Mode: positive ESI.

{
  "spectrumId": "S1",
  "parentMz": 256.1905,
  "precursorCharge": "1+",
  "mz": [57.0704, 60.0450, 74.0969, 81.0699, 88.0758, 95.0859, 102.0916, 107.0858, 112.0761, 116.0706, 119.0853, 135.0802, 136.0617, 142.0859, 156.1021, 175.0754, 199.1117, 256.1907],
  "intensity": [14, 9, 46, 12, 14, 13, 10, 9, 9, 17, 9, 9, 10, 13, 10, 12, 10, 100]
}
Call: Main product ions: 95.0859 C7H11+, 81.0699 C6H9+, 57.0704 C4H9+. The ion is C14H26NO3+. (p = 0.97). Eluted at 126 s.

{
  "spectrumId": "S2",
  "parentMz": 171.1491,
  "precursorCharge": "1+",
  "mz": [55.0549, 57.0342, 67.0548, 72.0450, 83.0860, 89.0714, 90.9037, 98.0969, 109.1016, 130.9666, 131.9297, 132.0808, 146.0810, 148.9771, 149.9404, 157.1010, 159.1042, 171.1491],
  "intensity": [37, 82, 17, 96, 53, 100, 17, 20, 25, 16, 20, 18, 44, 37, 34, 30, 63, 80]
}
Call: The ion is C9H19N2O+. (p = 0.99). Eluted at 127 s.

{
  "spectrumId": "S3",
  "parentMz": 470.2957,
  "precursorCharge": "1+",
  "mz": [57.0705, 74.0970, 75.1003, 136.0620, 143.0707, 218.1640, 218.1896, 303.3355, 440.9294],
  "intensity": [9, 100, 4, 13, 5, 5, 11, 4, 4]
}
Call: Not annotated. Eluted at 127 s.

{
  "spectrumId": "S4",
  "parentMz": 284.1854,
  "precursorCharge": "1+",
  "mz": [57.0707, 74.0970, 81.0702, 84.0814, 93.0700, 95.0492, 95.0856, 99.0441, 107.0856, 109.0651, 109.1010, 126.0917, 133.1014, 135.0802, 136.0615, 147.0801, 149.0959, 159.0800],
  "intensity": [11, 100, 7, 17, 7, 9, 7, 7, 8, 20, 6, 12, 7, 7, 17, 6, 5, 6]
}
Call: The ion is C15H26NO4+. (p = 1.00). Eluted at 128 s.

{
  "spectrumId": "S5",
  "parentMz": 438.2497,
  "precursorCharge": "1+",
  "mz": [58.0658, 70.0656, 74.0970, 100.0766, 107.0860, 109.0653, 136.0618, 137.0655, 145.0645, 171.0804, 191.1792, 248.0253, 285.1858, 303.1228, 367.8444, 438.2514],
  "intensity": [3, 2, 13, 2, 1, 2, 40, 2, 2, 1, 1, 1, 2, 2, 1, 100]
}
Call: Unknown. Eluted at 129 s.

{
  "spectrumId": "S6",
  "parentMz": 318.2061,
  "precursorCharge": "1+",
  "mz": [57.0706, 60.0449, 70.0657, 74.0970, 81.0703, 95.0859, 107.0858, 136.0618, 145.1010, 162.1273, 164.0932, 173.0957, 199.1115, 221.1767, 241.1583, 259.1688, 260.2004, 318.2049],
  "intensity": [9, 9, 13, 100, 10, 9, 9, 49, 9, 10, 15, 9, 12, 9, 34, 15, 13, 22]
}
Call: The ion is C19H28NO3+. (p = 0.99). Eluted at 132 s.

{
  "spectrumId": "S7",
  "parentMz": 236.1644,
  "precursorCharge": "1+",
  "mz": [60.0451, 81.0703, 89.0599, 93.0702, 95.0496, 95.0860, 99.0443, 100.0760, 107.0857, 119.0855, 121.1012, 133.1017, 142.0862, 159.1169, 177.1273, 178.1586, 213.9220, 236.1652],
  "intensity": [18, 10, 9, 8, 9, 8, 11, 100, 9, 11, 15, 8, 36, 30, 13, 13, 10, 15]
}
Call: The ion is C14H22NO2+. (p = 0.94). Eluted at 132 s.

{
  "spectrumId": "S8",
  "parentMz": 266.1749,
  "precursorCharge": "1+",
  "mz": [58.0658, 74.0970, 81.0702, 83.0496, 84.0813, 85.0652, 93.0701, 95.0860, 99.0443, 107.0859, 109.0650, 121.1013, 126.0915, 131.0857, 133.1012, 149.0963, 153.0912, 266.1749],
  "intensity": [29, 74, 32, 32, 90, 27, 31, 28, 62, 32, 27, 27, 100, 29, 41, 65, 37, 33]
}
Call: Peaks explained: 153.0912 C9H13O2+, 149.0963 C10H13O+, 107.0859 C8H11+, 99.0443 C5H7O2+, 83.0496 C5H7O+, 81.0702 C6H9+. The ion is C15H24NO3+. (p = 1.00). Eluted at 133 s.

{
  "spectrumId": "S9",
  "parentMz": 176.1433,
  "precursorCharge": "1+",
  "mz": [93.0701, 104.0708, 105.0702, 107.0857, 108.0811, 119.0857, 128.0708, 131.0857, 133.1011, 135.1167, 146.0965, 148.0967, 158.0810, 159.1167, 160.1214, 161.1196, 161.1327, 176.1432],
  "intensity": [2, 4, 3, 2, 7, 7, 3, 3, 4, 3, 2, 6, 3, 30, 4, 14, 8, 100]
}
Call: The ion is C12H18N+. (p = 0.99). Eluted at 133 s.

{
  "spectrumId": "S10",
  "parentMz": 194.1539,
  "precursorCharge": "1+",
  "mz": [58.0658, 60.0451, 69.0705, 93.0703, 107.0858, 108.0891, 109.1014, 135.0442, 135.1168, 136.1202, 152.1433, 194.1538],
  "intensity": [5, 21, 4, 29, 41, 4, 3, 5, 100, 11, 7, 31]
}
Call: Fragments: 152.1433 C10H18N+, 107.0858 C8H11+, 93.0703 C7H9+, 60.0451 C2H6NO+. The ion is C12H20NO+. (p = 0.99). Eluted at 136 s.

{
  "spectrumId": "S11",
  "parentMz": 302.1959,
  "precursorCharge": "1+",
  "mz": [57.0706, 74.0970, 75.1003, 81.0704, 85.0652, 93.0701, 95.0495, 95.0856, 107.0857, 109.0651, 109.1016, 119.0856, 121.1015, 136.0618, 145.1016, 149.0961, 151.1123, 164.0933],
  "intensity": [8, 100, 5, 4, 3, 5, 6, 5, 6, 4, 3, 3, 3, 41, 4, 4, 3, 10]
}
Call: Assigned ions: 95.0495 C6H7O+, 57.0706 C4H9+. The ion is C15H28NO5+. (p = 0.99). Eluted at 136 s.

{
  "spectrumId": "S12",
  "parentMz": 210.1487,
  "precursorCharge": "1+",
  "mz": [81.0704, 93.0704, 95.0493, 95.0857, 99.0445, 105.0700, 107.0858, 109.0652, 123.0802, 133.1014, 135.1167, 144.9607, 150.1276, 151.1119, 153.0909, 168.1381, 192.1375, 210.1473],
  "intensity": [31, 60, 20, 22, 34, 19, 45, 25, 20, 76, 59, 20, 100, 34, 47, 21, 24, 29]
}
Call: Fragments: 153.0909 C9H13O2+, 150.1276 C10H16N+, 107.0858 C8H11+, 93.0704 C7H9+. The ion is C12H20NO2+. (p = 0.99). Eluted at 136 s.

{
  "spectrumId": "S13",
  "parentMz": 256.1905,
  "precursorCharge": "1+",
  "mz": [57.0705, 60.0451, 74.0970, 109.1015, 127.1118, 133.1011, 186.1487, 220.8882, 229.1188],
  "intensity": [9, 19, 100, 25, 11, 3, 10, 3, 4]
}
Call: The ion is C14H26NO3+. (p = 0.99). Eluted at 137 s.

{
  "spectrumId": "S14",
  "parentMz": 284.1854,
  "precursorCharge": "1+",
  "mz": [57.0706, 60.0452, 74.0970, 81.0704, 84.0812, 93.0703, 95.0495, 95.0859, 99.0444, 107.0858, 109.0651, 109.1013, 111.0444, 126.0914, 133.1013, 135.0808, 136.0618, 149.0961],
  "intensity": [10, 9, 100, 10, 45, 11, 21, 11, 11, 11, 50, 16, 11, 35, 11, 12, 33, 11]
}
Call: Assigned ions: 135.0808 C9H11O+, 109.1013 C8H13+, 109.0651 C7H9O+, 95.0495 C6H7O+. The ion is C15H26NO4+. (p = 1.00). Eluted at 139 s.

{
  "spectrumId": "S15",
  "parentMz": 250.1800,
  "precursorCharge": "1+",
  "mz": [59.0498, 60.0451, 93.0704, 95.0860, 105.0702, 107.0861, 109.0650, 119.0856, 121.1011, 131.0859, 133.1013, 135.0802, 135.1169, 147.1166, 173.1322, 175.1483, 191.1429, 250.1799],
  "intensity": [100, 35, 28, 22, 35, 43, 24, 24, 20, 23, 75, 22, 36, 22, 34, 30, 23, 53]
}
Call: The ion is C15H24NO2+. (p = 0.98). Eluted at 139 s.

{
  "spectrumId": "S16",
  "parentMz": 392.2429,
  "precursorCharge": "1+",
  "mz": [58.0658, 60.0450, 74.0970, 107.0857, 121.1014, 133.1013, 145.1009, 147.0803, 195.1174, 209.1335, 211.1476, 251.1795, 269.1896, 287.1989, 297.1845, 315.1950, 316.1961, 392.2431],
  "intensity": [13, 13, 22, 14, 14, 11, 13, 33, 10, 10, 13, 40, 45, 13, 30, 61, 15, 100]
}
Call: The ion is C22H34NO5+. Likely class: Prenol lipids. (p = 1.00). Eluted at 140 s.

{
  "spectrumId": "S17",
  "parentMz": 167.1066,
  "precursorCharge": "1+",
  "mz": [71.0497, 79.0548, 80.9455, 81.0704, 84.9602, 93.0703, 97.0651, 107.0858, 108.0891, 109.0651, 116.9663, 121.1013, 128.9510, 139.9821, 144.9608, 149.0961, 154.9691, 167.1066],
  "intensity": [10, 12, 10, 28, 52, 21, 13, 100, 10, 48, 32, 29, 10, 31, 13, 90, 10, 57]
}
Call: The ion is C10H15O2+. (p = 1.00). Eluted at 141 s.

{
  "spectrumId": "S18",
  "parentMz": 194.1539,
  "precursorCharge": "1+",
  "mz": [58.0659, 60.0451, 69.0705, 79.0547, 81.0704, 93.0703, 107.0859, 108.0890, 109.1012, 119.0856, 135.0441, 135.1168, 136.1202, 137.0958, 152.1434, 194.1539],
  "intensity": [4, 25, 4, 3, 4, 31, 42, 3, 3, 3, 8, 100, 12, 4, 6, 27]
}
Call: The ion is C12H20NO+. (p = 0.99). Eluted at 141 s.

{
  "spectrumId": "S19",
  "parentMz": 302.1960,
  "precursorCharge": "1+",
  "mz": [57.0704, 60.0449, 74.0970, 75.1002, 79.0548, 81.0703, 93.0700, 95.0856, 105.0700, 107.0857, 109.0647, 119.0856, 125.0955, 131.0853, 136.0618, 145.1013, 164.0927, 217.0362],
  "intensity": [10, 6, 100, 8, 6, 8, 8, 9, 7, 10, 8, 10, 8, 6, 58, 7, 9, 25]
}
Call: The ion is C15H28NO5+. (p = 0.99). Eluted at 142 s.

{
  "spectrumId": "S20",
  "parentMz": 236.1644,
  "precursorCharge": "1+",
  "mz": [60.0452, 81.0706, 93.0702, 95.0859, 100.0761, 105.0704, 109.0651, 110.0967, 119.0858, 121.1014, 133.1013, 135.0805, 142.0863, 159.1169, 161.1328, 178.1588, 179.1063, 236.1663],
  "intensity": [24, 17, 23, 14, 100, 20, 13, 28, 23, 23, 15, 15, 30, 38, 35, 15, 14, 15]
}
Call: The ion is C14H22NO2+. (p = 0.94). Eluted at 144 s.

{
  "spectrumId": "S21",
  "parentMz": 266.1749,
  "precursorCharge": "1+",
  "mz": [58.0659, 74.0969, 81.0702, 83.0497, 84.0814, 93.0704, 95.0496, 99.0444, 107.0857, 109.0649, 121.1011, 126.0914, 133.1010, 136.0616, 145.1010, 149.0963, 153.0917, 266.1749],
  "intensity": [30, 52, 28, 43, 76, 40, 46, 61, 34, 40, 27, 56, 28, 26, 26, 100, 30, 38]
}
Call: The ion is C15H24NO3+. (p = 1.00). Eluted at 144 s.

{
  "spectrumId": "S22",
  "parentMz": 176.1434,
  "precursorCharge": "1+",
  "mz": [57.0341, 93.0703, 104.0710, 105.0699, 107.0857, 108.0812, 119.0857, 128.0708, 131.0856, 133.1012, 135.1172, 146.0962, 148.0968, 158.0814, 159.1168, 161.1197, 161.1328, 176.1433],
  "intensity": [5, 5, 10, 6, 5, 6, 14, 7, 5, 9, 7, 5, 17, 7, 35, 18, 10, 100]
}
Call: The ion is C12H18N+. (p = 0.99). Eluted at 144 s.

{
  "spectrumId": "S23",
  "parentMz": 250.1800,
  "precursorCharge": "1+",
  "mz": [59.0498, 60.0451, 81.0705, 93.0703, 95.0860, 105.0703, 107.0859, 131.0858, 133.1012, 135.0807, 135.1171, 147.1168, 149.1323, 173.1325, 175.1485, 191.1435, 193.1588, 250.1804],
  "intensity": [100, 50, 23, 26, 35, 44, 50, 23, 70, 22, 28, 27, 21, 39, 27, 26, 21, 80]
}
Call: The ion is C15H24NO2+. (p = 0.98). Eluted at 145 s.

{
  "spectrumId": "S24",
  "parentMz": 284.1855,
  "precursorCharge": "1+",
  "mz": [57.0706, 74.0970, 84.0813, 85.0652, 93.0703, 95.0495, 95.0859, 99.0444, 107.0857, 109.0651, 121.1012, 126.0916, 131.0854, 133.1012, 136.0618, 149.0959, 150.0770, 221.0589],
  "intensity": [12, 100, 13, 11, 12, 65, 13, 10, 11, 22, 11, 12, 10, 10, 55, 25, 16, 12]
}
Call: The ion is C15H26NO4+. (p = 1.00). Eluted at 145 s.

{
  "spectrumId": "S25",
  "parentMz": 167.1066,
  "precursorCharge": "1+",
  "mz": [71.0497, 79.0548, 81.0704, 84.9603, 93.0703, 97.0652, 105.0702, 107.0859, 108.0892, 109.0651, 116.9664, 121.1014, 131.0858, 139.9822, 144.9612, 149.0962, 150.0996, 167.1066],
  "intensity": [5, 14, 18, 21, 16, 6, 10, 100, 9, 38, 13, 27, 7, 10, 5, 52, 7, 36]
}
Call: The ion is C10H15O2+. Possibly formed in the source. (p = 1.00). Eluted at 146 s.

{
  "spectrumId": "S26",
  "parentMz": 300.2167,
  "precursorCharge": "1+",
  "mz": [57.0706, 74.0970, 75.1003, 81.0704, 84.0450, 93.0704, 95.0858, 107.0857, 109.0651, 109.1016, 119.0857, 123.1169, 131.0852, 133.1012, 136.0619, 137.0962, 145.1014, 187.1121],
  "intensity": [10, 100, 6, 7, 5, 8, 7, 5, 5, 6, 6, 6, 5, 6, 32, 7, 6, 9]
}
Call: The ion is C16H30NO4+. (p = 0.99). Eluted at 147 s.

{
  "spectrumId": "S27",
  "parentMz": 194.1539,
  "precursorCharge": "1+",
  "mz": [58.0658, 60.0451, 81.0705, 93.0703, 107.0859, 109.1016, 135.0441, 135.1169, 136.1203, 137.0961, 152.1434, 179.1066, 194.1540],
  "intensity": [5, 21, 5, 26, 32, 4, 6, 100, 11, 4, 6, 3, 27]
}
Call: The ion is C12H20NO+. (p = 0.99). Eluted at 147 s.

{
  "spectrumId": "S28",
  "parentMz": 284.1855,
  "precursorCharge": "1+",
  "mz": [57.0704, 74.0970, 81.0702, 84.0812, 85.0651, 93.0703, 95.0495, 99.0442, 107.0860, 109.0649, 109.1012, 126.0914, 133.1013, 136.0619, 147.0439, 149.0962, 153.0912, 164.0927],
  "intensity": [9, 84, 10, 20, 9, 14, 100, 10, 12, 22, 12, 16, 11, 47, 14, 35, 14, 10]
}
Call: The ion is C15H26NO4+. (p = 1.00). Eluted at 151 s.

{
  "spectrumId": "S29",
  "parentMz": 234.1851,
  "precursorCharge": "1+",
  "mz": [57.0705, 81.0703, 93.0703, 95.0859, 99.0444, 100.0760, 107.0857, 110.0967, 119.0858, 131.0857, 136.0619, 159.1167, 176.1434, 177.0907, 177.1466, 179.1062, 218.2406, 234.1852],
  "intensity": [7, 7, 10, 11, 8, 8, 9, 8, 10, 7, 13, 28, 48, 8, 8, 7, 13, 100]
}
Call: Main product ions: 176.1434 C12H18N+, 119.0858 C9H11+, 110.0967 C7H12N+, 107.0857 C8H11+, 95.0859 C7H11+, 93.0703 C7H9+. The ion is C15H24NO+. (p = 0.99). Eluted at 151 s.

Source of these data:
Source given for the study: environmental samples
Mass spectrometer: Q Exactive HF
Preparation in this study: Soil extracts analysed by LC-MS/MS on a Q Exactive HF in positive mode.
Material: forest soil
Setting: forest
Method: positive mode LC-MS/MS, Q Exactive HF
Study: Tuebingen Forest Soil Meta-Metabolome
Tags: Soil, Meta-Metabolome
MassIVE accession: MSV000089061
